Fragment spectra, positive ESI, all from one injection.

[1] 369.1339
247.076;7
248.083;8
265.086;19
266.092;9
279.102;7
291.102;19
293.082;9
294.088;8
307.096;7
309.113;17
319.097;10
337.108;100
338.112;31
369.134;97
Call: Composition C21H21O6+; not identified further. Elutes at 11.5 min.
Annotated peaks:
- m/z 247.076 C17H11O2+
- m/z 265.086 C17H13O3+
- m/z 291.102 C19H15O3+ (loss of C2H6O3)
- m/z 293.082 C18H13O4+ (loss of C3H8O2)
- m/z 319.097 C20H15O4+ (loss of CH6O2)
- m/z 337.108 C20H17O5+ (loss of CH4O)
- m/z 369.134 C21H21O6+ precursor

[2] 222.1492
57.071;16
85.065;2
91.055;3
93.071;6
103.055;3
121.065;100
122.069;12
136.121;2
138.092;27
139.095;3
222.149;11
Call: Level 2: C5:0 Tyramine | C13H19NO2 | [M+H]+ | CCCCC(=O)NCCc1ccc(O)cc1. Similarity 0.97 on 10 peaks. Elutes at 11.5 min.
Annotated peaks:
- m/z 57.071 C4H9+
- m/z 85.065 C5H9O+
- m/z 91.055 C7H7+ benzyl/tropylium
- m/z 93.071 C7H9+
- m/z 103.055 C8H7+
- m/z 121.065 C8H9O+
- m/z 138.092 C8H12NO+ (loss of C5H8O)
- m/z 222.149 C13H20NO2+ precursor

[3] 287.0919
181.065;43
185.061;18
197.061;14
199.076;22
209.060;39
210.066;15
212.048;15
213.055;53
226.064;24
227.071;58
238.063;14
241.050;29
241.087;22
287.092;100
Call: Formula only (level 4): C16H14O5, [M+H]+. Elutes at 11.2 min.
Annotated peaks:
- m/z 181.065 C13H9O+
- m/z 185.061 C12H9O2+
- m/z 197.061 C13H9O2+ (loss of C3H6O3)
- m/z 199.076 C13H11O2+ (loss of C3H4O3)
- m/z 209.060 C14H9O2+ (loss of C2H6O3)
- m/z 212.048 C13H8O3+•
- m/z 213.055 C13H9O3+ (loss of C3H6O2)
- m/z 226.064 C14H10O3+•
- m/z 227.071 C14H11O3+ (loss of C2H4O2)
- m/z 238.063 C15H10O3+•
- m/z 241.050 C14H9O4+ (loss of C2H6O)
- m/z 241.087 C15H13O3+ (loss of CH2O2)
- m/z 287.092 C16H15O5+ precursor

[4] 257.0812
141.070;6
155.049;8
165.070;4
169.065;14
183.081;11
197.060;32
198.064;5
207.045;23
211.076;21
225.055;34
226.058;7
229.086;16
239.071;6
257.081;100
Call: Composition C15H13O4+; not identified further. Elutes at 11.2 min.
Annotated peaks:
- m/z 141.070 C11H9+
- m/z 155.049 C11H7O+
- m/z 165.070 C13H9+ (loss of C2H4O4)
- m/z 169.065 C12H9O+ (loss of C3H4O3)
- m/z 183.081 C13H11O+ (loss of C2H2O3)
- m/z 197.060 C13H9O2+ (loss of C2H4O2)
- m/z 211.076 C14H11O2+ (loss of CH2O2)
- m/z 225.055 C14H9O3+ (loss of CH4O)
- m/z 229.086 C14H13O3+ (loss of CO)
- m/z 239.071 C15H11O3+ (loss of H2O)
- m/z 257.081 C15H13O4+ precursor

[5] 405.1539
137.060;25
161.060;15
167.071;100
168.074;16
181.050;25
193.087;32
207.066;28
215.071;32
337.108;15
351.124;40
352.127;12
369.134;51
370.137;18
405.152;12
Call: Likely formula C21H24O8 ([M+H]+, ion C21H25O8+). Elutes at 11.4 min.
Annotated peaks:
- m/z 137.060 C8H9O2+
- m/z 161.060 C10H9O2+
- m/z 167.071 C9H11O3+
- m/z 181.050 C9H9O4+
- m/z 193.087 C11H13O3+
- m/z 207.066 C11H11O4+
- m/z 215.071 C13H11O3+
- m/z 337.108 C20H17O5+ (loss of CH8O3)
- m/z 351.124 C21H19O5+ (loss of 3 H2O)
- m/z 369.134 C21H21O6+ (loss of 2 H2O)
- m/z 405.152 C21H25O8+ precursor

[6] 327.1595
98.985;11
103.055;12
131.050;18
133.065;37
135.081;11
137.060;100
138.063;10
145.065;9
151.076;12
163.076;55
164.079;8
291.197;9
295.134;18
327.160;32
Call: Composition C20H23O4+; not identified further. Elutes at 11.5 min.
Chance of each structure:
- Secoisolariciresinol, COc1cc(CC(CO)C(CO)Cc2ccc(O)c(OC)c2)ccc1O as [M+H-2H2O]+, p=30%
- COc1ccc2c(c1)CC(C1COc3ccc(OC)cc3C1)CO2 as [M+H]+, p=3%
- other, p=67%
Annotated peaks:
- m/z 103.055 C8H7+
- m/z 131.050 C9H7O+
- m/z 133.065 C9H9O+
- m/z 135.081 C9H11O+
- m/z 137.060 C8H9O2+
- m/z 145.065 C10H9O+
- m/z 151.076 C9H11O2+
- m/z 163.076 C10H11O2+
- m/z 295.134 C19H19O3+ (loss of CH4O)
- m/z 327.160 C20H23O4+ precursor

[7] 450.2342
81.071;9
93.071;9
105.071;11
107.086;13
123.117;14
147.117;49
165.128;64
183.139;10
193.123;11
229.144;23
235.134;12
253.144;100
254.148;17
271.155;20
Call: Likely formula C20H32O10 ([M+NH4]+, ion C20H36NO10+). Elutes at 11.2 min.
Annotated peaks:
- m/z 81.071 C6H9+
- m/z 93.071 C7H9+
- m/z 105.071 C8H9+
- m/z 107.086 C8H11+
- m/z 123.117 C9H15+
- m/z 147.117 C11H15+
- m/z 165.128 C11H17O+
- m/z 183.139 C11H19O2+
- m/z 193.123 C12H17O2+
- m/z 229.144 C12H21O4+
- m/z 235.134 C14H19O3+
- m/z 253.144 C14H21O4+
- m/z 271.155 C14H23O5+

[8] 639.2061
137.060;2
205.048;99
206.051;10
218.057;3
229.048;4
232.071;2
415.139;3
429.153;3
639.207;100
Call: Likely formula C31H36O13 ([M+Na]+, ion C31H36NaO13+). Elutes at 11.2 min.
Annotated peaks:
- m/z 205.048 C9H10NaO4+
- m/z 229.048 C11H10NaO4+
- m/z 639.207 C31H36NaO13+ precursor

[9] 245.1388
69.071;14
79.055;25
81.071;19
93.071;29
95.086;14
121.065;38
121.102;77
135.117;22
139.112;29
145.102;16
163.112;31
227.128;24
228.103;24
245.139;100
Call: Composition C12H21O5+; not identified further. Elutes at 11.2 min.
Annotated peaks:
- m/z 69.071 C5H9+
- m/z 79.055 C6H7+
- m/z 81.071 C6H9+
- m/z 93.071 C7H9+
- m/z 95.086 C7H11+
- m/z 121.065 C8H9O+
- m/z 121.102 C9H13+
- m/z 135.117 C10H15+
- m/z 139.112 C9H15O+
- m/z 145.102 C11H13+
- m/z 163.112 C11H15O+ (loss of CH6O4)
- m/z 227.128 C12H19O4+ (loss of H2O)
- m/z 245.139 C12H21O5+ precursor

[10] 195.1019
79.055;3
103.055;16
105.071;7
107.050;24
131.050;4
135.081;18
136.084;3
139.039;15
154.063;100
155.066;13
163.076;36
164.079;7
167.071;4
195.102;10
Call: Putatively 4-Allyl-2,6-dimethoxyphenol (C11H14O3, [M+H]+): C=CCc1cc(OC)c(O)c(OC)c1. Elutes at 11.5 min.
Annotated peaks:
- m/z 79.055 C6H7+
- m/z 103.055 C8H7+ (loss of C3H8O3)
- m/z 105.071 C8H9+ (loss of C3H6O3)
- m/z 107.050 C7H7O+ hydroxybenzyl
- m/z 131.050 C9H7O+ (loss of C2H8O2)
- m/z 135.081 C9H11O+ (loss of C2H4O2)
- m/z 139.039 C7H7O3+ (loss of C4H8)
- m/z 154.063 C8H10O3+•
- m/z 163.076 C10H11O2+ (loss of CH4O)
- m/z 167.071 C9H11O3+ (loss of C2H4)
- m/z 195.102 C11H15O3+ precursor

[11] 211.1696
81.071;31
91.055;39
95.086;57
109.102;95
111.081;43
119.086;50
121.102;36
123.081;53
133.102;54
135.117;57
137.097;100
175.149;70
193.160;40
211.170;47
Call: Composition C13H23O2+; not identified further. Elutes at 11.2 min.
Annotated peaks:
- m/z 81.071 C6H9+
- m/z 91.055 C7H7+
- m/z 95.086 C7H11+
- m/z 109.102 C8H13+
- m/z 111.081 C7H11O+
- m/z 121.102 C9H13+ (loss of C4H10O2)
- m/z 123.081 C8H11O+ (loss of C5H12O)
- m/z 133.102 C10H13+ (loss of C3H10O2)
- m/z 135.117 C10H15+ (loss of C3H8O2)
- m/z 137.097 C9H13O+ (loss of C4H10O)
- m/z 175.149 C13H19+ (loss of 2 H2O)
- m/z 193.160 C13H21O+ (loss of H2O)
- m/z 211.170 C13H23O2+ precursor

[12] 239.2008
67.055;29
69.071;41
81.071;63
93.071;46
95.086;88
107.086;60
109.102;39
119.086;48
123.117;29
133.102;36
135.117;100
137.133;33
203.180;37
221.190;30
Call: Composition C15H27O2+; not identified further. Elutes at 11.5 min.
Annotated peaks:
- m/z 67.055 C5H7+
- m/z 69.071 C5H9+
- m/z 81.071 C6H9+
- m/z 93.071 C7H9+
- m/z 95.086 C7H11+
- m/z 107.086 C8H11+
- m/z 109.102 C8H13+
- m/z 119.086 C9H11+
- m/z 123.117 C9H15+
- m/z 135.117 C10H15+
- m/z 137.133 C10H17+
- m/z 203.180 C15H23+ (loss of 2 H2O)
- m/z 221.190 C15H25O+ (loss of H2O)

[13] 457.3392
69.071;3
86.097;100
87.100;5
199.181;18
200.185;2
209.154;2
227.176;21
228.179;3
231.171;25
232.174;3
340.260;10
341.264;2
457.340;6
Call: Likely formula C23H44N4O5 ([M+H]+, ion C23H45N4O5+). Elutes at 11.4 min.
Annotated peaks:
- m/z 86.097 C5H12N+
- m/z 199.181 C11H23N2O+
- m/z 227.176 C12H23N2O2+
- m/z 231.171 C11H23N2O3+
- m/z 340.260 C18H34N3O3+
- m/z 457.340 C23H45N4O5+ precursor

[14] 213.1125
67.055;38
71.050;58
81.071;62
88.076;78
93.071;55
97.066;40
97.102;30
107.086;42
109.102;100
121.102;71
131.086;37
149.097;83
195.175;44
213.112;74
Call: Composition C11H17O4+; not identified further. Elutes at 11.6 min.
Annotated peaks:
- m/z 67.055 C5H7+
- m/z 71.050 C4H7O+
- m/z 81.071 C6H9+
- m/z 93.071 C7H9+
- m/z 97.066 C6H9O+
- m/z 97.102 C7H13+
- m/z 107.086 C8H11+
- m/z 109.102 C8H13+
- m/z 121.102 C9H13+ (loss of C2H4O4)
- m/z 131.086 C10H11+ (loss of CH6O4)
- m/z 149.097 C10H13O+ (loss of CH2O2 + H2O)
- m/z 213.112 C11H17O4+ precursor

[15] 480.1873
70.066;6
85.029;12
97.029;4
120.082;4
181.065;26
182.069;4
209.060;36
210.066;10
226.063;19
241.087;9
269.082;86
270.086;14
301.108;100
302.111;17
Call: Likely formula C23H26O10 ([M+NH4]+, ion C23H30NO10+). Elutes at 11.3 min.
Annotated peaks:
- m/z 85.029 C4H5O2+
- m/z 181.065 C13H9O+
- m/z 209.060 C14H9O2+
- m/z 226.063 C14H10O3+•
- m/z 241.087 C15H13O3+
- m/z 269.082 C16H13O4+
- m/z 301.108 C17H17O5+

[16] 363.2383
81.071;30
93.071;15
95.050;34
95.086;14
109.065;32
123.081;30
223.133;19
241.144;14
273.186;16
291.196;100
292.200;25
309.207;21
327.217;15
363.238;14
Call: Likely formula C18H34O7 ([M+H]+, ion C18H35O7+). Elutes at 11.2 min.
Annotated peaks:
- m/z 81.071 C6H9+
- m/z 93.071 C7H9+
- m/z 95.050 C6H7O+
- m/z 95.086 C7H11+
- m/z 109.065 C7H9O+
- m/z 123.081 C8H11O+
- m/z 273.186 C18H25O2+ (loss of H10O5)
- m/z 291.196 C18H27O3+ (loss of H8O4)
- m/z 309.207 C18H29O4+ (loss of 3 H2O)
- m/z 327.217 C18H31O5+ (loss of 2 H2O)
- m/z 363.238 C18H35O7+ precursor

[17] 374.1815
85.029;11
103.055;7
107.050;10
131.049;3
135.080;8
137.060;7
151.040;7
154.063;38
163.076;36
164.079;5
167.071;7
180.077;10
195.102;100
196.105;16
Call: Likely formula C17H24O8 ([M+NH4]+, ion C17H28NO8+). Likely class: Organooxygen compounds. Elutes at 11.5 min.
Annotated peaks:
- m/z 85.029 C4H5O2+
- m/z 103.055 C8H7+
- m/z 107.050 C7H7O+
- m/z 135.080 C9H11O+
- m/z 137.060 C8H9O2+
- m/z 151.040 C8H7O3+
- m/z 154.063 C8H10O3+•
- m/z 163.076 C10H11O2+
- m/z 167.071 C9H11O3+
- m/z 195.102 C11H15O3+

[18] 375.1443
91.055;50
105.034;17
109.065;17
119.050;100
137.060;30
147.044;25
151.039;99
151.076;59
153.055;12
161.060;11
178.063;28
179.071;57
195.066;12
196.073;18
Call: Composition C20H23O7+; not identified further. Elutes at 11.4 min.
Annotated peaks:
- m/z 91.055 C7H7+
- m/z 105.034 C7H5O+
- m/z 109.065 C7H9O+
- m/z 119.050 C8H7O+
- m/z 137.060 C8H9O2+
- m/z 147.044 C9H7O2+
- m/z 151.039 C8H7O3+
- m/z 151.076 C9H11O2+
- m/z 153.055 C8H9O3+
- m/z 161.060 C10H9O2+
- m/z 178.063 C10H10O3+•
- m/z 179.071 C10H11O3+
- m/z 195.066 C10H11O4+
- m/z 196.073 C10H12O4+•

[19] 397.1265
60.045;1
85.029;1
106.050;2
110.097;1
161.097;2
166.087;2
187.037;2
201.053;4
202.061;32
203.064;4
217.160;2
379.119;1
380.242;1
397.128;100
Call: Likely formula C20H22O7 ([M+Na]+, ion C20H22NaO7+). Elutes at 11.4 min.
Chance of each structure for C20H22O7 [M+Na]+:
- COc1cc(C(=O)C(CO)Oc2ccc(C=CCO)cc2OC)ccc1O (in silico), p=18%
- COc1cc(C2Oc3cc(C=CCO)cc(OC)c3OC2CO)ccc1O, p=4%
- other, p=78%
Annotated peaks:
- m/z 161.097 C11H13O+
- m/z 187.037 C9H8NaO3+
- m/z 201.053 C10H10NaO3+
- m/z 202.061 C10H11NaO3+•
- m/z 397.128 C20H22NaO7+ precursor

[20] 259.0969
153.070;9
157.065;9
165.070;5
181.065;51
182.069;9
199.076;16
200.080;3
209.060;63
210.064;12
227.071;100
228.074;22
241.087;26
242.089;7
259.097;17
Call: Composition C15H15O4+; not identified further. Elutes at 11.5 min.
Annotated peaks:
- m/z 153.070 C12H9+
- m/z 157.065 C11H9O+
- m/z 165.070 C13H9+ (loss of C2H6O4)
- m/z 181.065 C13H9O+ (loss of C2H6O3)
- m/z 199.076 C13H11O2+ (loss of C2H4O2)
- m/z 209.060 C14H9O2+ (loss of CH6O2)
- m/z 227.071 C14H11O3+ (loss of CH4O)
- m/z 241.087 C15H13O3+ (loss of H2O)
- m/z 259.097 C15H15O4+ precursor

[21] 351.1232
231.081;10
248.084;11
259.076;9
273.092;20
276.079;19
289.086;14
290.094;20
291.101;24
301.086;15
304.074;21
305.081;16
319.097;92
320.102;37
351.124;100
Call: Composition C21H19O5+; not identified further. Elutes at 11.5 min.
Annotated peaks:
- m/z 231.081 C17H11O+
- m/z 248.084 C17H12O2+•
- m/z 273.092 C19H13O2+ (loss of C2H6O3)
- m/z 276.079 C18H12O3+•
- m/z 304.074 C19H12O4+•
- m/z 319.097 C20H15O4+ (loss of CH4O)
- m/z 351.124 C21H19O5+ precursor

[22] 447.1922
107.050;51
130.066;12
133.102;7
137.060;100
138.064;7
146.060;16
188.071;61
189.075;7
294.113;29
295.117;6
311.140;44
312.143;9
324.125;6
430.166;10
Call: Likely formula C26H26N2O5 ([M+H]+, ion C26H27N2O5+). Elutes at 11.3 min.
Annotated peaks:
- m/z 107.050 C7H7O+
- m/z 130.066 C9H8N+
- m/z 133.102 C10H13+
- m/z 137.060 C8H9O2+
- m/z 146.060 C9H8NO+
- m/z 188.071 C11H10NO2+
- m/z 294.113 C18H16NO3+
- m/z 311.140 C18H19N2O3+
- m/z 324.125 C19H18NO4+
- m/z 430.166 C26H24NO5+ (loss of NH3)

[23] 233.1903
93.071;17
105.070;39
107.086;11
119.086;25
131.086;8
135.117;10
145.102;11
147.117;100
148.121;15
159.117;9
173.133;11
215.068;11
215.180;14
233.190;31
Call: Composition C16H25O+; not identified further. Elutes at 11.6 min.
Annotated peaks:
- m/z 93.071 C7H9+
- m/z 105.070 C8H9+
- m/z 107.086 C8H11+
- m/z 119.086 C9H11+
- m/z 131.086 C10H11+
- m/z 135.117 C10H15+ (loss of C6H10O)
- m/z 145.102 C11H13+ (loss of C5H12O)
- m/z 147.117 C11H15+ (loss of C5H10O)
- m/z 159.117 C12H15+ (loss of C4H10O)
- m/z 173.133 C13H17+ (loss of C3H8O)
- m/z 215.180 C16H23+ (loss of H2O)
- m/z 233.190 C16H25O+ precursor

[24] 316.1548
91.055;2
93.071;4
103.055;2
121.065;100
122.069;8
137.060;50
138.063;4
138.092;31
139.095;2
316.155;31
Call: Composition C18H22NO4+; not identified further. Likely class: Phenols. Elutes at 11.2 min.
Annotated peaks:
- m/z 93.071 C7H9+
- m/z 121.065 C8H9O+
- m/z 137.060 C8H9O2+
- m/z 138.092 C8H12NO+
- m/z 316.155 C18H22NO4+ precursor

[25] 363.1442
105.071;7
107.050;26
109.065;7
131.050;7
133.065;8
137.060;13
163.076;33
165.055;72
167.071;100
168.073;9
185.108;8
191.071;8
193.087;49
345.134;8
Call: Composition C19H23O7+; not identified further. Elutes at 11.4 min.
Annotated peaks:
- m/z 105.071 C8H9+
- m/z 107.050 C7H7O+
- m/z 109.065 C7H9O+
- m/z 131.050 C9H7O+
- m/z 133.065 C9H9O+
- m/z 137.060 C8H9O2+
- m/z 163.076 C10H11O2+
- m/z 165.055 C9H9O3+
- m/z 167.071 C9H11O3+
- m/z 191.071 C11H11O3+
- m/z 193.087 C11H13O3+

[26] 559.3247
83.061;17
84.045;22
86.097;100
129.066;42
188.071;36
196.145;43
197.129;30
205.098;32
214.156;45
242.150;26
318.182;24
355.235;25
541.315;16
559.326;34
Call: Likely formula C28H42N6O6 ([M+H]+, ion C28H43N6O6+). Elutes at 11.7 min.
Annotated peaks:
- m/z 83.061 C4H7N2+
- m/z 84.045 C4H6NO+
- m/z 86.097 C5H12N+
- m/z 129.066 C5H9N2O2+
- m/z 188.071 C11H10NO2+
- m/z 196.145 C10H18N3O+
- m/z 197.129 C10H17N2O2+
- m/z 205.098 C11H13N2O2+
- m/z 214.156 C10H20N3O2+
- m/z 242.150 C11H20N3O3+
- m/z 318.182 C17H24N3O3+
- m/z 355.235 C17H31N4O4+
- m/z 541.315 C28H41N6O5+ (loss of H2O)
- m/z 559.326 C28H43N6O6+ precursor

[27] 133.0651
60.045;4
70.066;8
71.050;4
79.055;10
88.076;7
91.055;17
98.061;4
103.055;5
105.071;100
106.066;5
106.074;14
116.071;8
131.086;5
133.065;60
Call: Composition C9H9O+; not identified further. Elutes at 11.3 min.
Annotated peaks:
- m/z 79.055 C6H7+ (loss of C3H2O)
- m/z 91.055 C7H7+ (loss of C2H2O)
- m/z 103.055 C8H7+ (loss of CH2O)
- m/z 105.071 C8H9+ (loss of CO)
- m/z 133.065 C9H9O+ precursor

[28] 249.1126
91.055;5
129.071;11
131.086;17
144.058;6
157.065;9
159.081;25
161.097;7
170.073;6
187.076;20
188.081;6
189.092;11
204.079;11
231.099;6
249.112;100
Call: Composition C14H17O4+; not identified further. Elutes at 11.4 min.
Annotated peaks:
- m/z 91.055 C7H7+
- m/z 129.071 C10H9+
- m/z 131.086 C10H11+
- m/z 144.058 C10H8O+•
- m/z 157.065 C11H9O+ (loss of C3H8O3)
- m/z 159.081 C11H11O+ (loss of C3H6O3)
- m/z 161.097 C11H13O+ (loss of C3H4O3)
- m/z 170.073 C12H10O+•
- m/z 187.076 C12H11O2+ (loss of C2H6O2)
- m/z 189.092 C12H13O2+ (loss of C2H4O2)
- m/z 204.079 C12H12O3+•
- m/z 249.112 C14H17O4+ precursor

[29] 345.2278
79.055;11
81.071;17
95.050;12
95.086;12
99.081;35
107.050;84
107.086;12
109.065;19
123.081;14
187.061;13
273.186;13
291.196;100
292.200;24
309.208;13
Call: Composition C18H33O6+; not identified further. Elutes at 11.2 min.
Annotated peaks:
- m/z 79.055 C6H7+
- m/z 81.071 C6H9+
- m/z 95.050 C6H7O+
- m/z 95.086 C7H11+
- m/z 99.081 C6H11O+
- m/z 107.050 C7H7O+
- m/z 107.086 C8H11+
- m/z 109.065 C7H9O+
- m/z 123.081 C8H11O+
- m/z 187.061 C8H11O5+
- m/z 273.186 C18H25O2+ (loss of H8O4)
- m/z 291.196 C18H27O3+ (loss of 3 H2O)
- m/z 309.208 C18H29O4+ (loss of 2 H2O)

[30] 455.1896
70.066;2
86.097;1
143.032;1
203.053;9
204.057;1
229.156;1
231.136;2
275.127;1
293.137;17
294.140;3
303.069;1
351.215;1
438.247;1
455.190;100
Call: Likely formula C20H32O10 ([M+Na]+, ion C20H32NaO10+). Elutes at 11.2 min.
Annotated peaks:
- m/z 143.032 C4H8NaO4+
- m/z 203.053 C6H12NaO6+
- m/z 231.136 C13H20NaO2+
- m/z 275.127 C14H20NaO4+
- m/z 293.137 C14H22NaO5+
- m/z 455.190 C20H32NaO10+ precursor

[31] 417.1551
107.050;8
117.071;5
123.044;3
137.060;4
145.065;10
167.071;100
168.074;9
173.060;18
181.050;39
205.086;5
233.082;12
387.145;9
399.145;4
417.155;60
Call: Composition C22H25O8+; not identified further. Elutes at 11.5 min.
Chance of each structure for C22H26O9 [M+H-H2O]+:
- Ciwujiatone, COc1cc(C(=O)C2COC(c3cc(OC)c(O)c(OC)c3)C2CO)cc(OC)c1O, p=34%
- other, p=66%
Annotated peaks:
- m/z 107.050 C7H7O+
- m/z 117.071 C9H9+
- m/z 145.065 C10H9O+
- m/z 167.071 C9H11O3+
- m/z 173.060 C11H9O2+
- m/z 181.050 C9H9O4+
- m/z 233.082 C13H13O4+
- m/z 387.145 C21H23O7+ (loss of CH2O)
- m/z 399.145 C22H23O7+ (loss of H2O)
- m/z 417.155 C22H25O8+ precursor

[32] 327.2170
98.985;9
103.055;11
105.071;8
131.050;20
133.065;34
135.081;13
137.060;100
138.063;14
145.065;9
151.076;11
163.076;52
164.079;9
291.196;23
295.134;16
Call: Composition C18H31O5+; not identified further. Elutes at 11.5 min.
Annotated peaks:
- m/z 103.055 C8H7+
- m/z 105.071 C8H9+
- m/z 131.050 C9H7O+
- m/z 133.065 C9H9O+
- m/z 135.081 C9H11O+
- m/z 137.060 C8H9O2+
- m/z 145.065 C10H9O+
- m/z 151.076 C9H11O2+
- m/z 163.076 C10H11O2+
- m/z 291.196 C18H27O3+ (loss of 2 H2O)

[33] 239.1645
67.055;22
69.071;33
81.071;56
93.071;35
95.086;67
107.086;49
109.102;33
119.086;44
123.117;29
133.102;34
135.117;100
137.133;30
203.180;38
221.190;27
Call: Likely formula C14H22O3 ([M+H]+, ion C14H23O3+). Elutes at 11.5 min.
Annotated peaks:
- m/z 67.055 C5H7+
- m/z 69.071 C5H9+
- m/z 81.071 C6H9+
- m/z 93.071 C7H9+
- m/z 95.086 C7H11+
- m/z 107.086 C8H11+
- m/z 109.102 C8H13+
- m/z 119.086 C9H11+
- m/z 123.117 C9H15+
- m/z 133.102 C10H13+
- m/z 135.117 C10H15+
- m/z 137.133 C10H17+

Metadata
Organism: Cyrtopodium glutiniferum
MS platform: Q Exactive Plus
Preparation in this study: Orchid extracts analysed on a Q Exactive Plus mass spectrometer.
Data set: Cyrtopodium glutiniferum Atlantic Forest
